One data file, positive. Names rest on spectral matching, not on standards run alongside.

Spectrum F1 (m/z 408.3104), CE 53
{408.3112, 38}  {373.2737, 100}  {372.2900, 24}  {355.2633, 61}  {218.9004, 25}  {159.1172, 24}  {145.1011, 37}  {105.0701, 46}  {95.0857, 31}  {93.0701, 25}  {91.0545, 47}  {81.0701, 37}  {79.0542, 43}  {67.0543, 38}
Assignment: Composition C24H42NO4+; not identified further. Estimated probability 1.00. Elutes at 364 s.
Annotated peaks: 408.3112 = precursor; 373.2737 = C24H37O3+; 372.2900 = C24H38NO2+; 355.2633 = C24H35O2+; 159.1172 = C12H15+; 145.1011 = C11H13+; 105.0701 = C8H9+; 95.0857 = C7H11+; 93.0701 = C7H9+; 91.0545 = C7H7+; 81.0701 = C6H9+; 79.0542 = C6H7+; 67.0543 = C5H7+

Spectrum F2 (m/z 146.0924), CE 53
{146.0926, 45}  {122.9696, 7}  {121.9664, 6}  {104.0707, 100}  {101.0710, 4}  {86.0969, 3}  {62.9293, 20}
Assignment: Likely formula C5H11N3O2 ([M+H]+, ion C5H12N3O2+). Likely class: Carboxylic acids and derivatives. Estimated probability 0.94. Elutes at 435 s.
Structure candidates for C5H11N3O2 [M+H]+, most likely first: Creatine methyl ester, COC(=O)CN(C)C(=N)N: 13%; not listed: 87%
Annotated peaks: 146.0926 = precursor; 104.0707 = C4H10NO2+; 101.0710 = C4H9N2O+

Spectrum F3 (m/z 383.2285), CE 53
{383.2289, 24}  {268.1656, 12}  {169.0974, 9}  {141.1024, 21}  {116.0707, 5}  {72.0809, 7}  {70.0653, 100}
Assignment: Likely formula C18H30N4O5 ([M+H]+, ion C18H31N4O5+). Likely class: Polypeptides. Estimated probability 0.99. Elutes at 552 s.
Structure candidates for C18H30N4O5 [M+H]+, most likely first: CC(N)C(=O)N1CCCC1C(=O)NC(C(=O)N1CCCC1C(=O)O)C(C)C (in silico): 20%; not listed: 80%
Annotated peaks: 383.2289 = precursor; 268.1656 = C13H22N3O3+; 169.0974 = C8H13N2O2+; 141.1024 = C7H13N2O+; 116.0707 = C5H10NO2+; 72.0809 = C4H10N+; 70.0653 = C4H8N+

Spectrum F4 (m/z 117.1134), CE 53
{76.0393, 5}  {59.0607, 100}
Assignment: Composition C4H13N4+; not identified further. Likely class: Organonitrogen compounds. Estimated probability 1.00. Elutes at 543 s.
Annotated peaks: 59.0607 = C2H7N2+

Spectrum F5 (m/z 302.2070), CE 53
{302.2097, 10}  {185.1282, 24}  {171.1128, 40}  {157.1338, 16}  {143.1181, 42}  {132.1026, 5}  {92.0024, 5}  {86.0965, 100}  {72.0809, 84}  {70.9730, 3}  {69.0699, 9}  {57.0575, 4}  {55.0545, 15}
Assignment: Likely formula C14H27N3O4 ([M+H]+, ion C14H28N3O4+). Estimated probability 0.97. Elutes at 497 s.
Structure candidates for C14H27N3O4 [M+H]+, most likely first: Ala-Val-Ile, CCC(C)C(NC(=O)C(NC(=O)C(C)N)C(C)C)C(=O)O: 17%; Ala-Val-Leu, CC(C)CC(NC(=O)C(NC(=O)C(C)N)C(C)C)C(=O)O: 12%; not listed: 71%
Annotated peaks: 302.2097 = precursor; 185.1282 = C9H17N2O2+; 171.1128 = C8H15N2O2+; 157.1338 = C8H17N2O+; 143.1181 = C7H15N2O+; 132.1026 = C6H14NO2+; 86.0965 = C5H12N+; 72.0809 = C4H10N+; 69.0699 = C5H9+; 55.0545 = C4H7+

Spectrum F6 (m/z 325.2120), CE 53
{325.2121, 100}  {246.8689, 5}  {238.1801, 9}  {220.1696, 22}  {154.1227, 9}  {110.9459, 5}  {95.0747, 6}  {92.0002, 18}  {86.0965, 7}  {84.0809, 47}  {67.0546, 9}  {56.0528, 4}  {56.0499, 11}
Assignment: Formula C17H28N2O4 ([M+H]+), rings plus double bonds: 5. No structure assigned. Elutes at 175 s.
Annotated peaks: 325.2121 = precursor; 238.1801 = C14H24NO2+; 220.1696 = C14H22NO+; 154.1227 = C9H16NO+; 92.0002 = C4N2O+•; 86.0965 = C5H12N+; 84.0809 = C5H10N+; 67.0546 = C5H7+; 56.0499 = C3H6N+

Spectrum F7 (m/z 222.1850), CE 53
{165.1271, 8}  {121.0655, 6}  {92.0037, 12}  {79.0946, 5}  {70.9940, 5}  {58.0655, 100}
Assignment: Composition C14H24NO+; not identified further. Estimated probability 0.93. Elutes at 250 s.
Annotated peaks: 165.1271 = C11H17O+; 121.0655 = C8H9O+; 58.0655 = C3H8N+

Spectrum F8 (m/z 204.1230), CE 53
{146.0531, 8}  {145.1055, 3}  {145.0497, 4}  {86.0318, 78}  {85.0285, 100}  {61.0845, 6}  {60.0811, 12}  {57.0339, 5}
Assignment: Composition C9H18NO4+; not identified further. Likely class: Fatty Acyls. Estimated probability 1.00. Elutes at 504 s.
Structure candidates for C9H18NO4 [M+H]+, most likely first: Acetylcarnitine, CC(=O)OC(CC(=O)O)C[N+](C)(C)C: 30%; not listed: 70%
Annotated peaks: 145.0497 = C6H9O4+; 85.0285 = C4H5O2+; 60.0811 = C3H10N+; 57.0339 = C3H5O+

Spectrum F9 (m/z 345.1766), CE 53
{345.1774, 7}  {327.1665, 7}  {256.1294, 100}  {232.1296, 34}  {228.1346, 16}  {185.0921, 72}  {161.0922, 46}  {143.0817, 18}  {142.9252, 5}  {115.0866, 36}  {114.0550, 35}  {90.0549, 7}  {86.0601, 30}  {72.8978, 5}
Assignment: Composition C14H25N4O6+; not identified further. Likely class: Polypeptides. Estimated probability 1.00. Elutes at 148 s.
Annotated peaks: 345.1774 = precursor; 327.1665 = C14H23N4O5+; 256.1294 = C11H18N3O4+; 232.1296 = C9H18N3O4+; 228.1346 = C10H18N3O3+; 185.0921 = C8H13N2O3+; 161.0922 = C6H13N2O3+; 143.0817 = C6H11N2O2+; 115.0866 = C5H11N2O+; 114.0550 = C5H8NO2+; 90.0549 = C3H8NO2+; 86.0601 = C4H8NO+

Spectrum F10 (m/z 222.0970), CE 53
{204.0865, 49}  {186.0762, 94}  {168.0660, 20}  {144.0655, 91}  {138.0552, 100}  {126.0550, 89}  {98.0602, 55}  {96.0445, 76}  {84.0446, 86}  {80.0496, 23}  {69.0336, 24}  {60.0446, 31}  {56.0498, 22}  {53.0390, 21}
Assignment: Level 2: N-acetylglucosamine | C8H15NO6 | [M+H]+ | CC(=O)NC1C(O)OC(CO)C(O)C1O The isomer N-Acetyl-D-Mannosamine (CC(=O)NC(C=O)C(O)C(O)C(O)CO) fits about as well. (Organic oxygen compounds > Organooxygen compounds). Elutes at 449 s.
Annotated peaks: 204.0865 = C8H14NO5+; 186.0762 = C8H12NO4+; 168.0660 = C8H10NO3+; 144.0655 = C6H10NO3+; 138.0552 = C7H8NO2+; 126.0550 = C6H8NO2+; 98.0602 = C5H8NO+; 96.0445 = C5H6NO+; 84.0446 = C4H6NO+; 80.0496 = C5H6N+; 69.0336 = C4H5O+; 60.0446 = C2H6NO+

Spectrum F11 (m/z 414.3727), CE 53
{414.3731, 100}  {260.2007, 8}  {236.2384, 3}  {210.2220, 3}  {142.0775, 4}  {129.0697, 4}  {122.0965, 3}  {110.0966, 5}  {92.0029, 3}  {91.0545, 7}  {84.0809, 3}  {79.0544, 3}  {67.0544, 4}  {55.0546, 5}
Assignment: Ion formula probably C28H48NO+. Estimated probability 0.54. Elutes at 230 s.
Annotated peaks: 414.3731 = precursor; 260.2007 = C17H26NO+; 236.2384 = C16H30N+; 210.2220 = C14H28N+; 142.0775 = C11H10+•; 129.0697 = C10H9+; 122.0965 = C8H12N+; 110.0966 = C7H12N+; 91.0545 = C7H7+; 84.0809 = C5H10N+; 79.0544 = C6H7+; 67.0544 = C5H7+; 55.0546 = C4H7+

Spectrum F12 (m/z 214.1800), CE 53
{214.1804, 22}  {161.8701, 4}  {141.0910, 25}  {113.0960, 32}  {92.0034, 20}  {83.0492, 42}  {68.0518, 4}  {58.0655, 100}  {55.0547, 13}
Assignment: Likely formula C12H23NO2 ([M+H]+, ion C12H24NO2+). Estimated probability 0.91. Elutes at 311 s.
Annotated peaks: 214.1804 = precursor; 141.0910 = C8H13O2+; 113.0960 = C7H13O+; 83.0492 = C5H7O+; 58.0655 = C3H8N+; 55.0547 = C4H7+

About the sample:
Instrument: Thermo Q Exactive Orbitrap
Study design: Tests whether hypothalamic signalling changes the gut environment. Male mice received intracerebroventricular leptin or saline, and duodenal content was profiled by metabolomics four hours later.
This injection: run type: pooled QC; material: Duodenum; treatment group: Quality Control; chromatography: HILIC; Merck SeQuant ZIC-HILIC (150 x 2.1 mm, 5 µm); sample source: Quality Control
Title: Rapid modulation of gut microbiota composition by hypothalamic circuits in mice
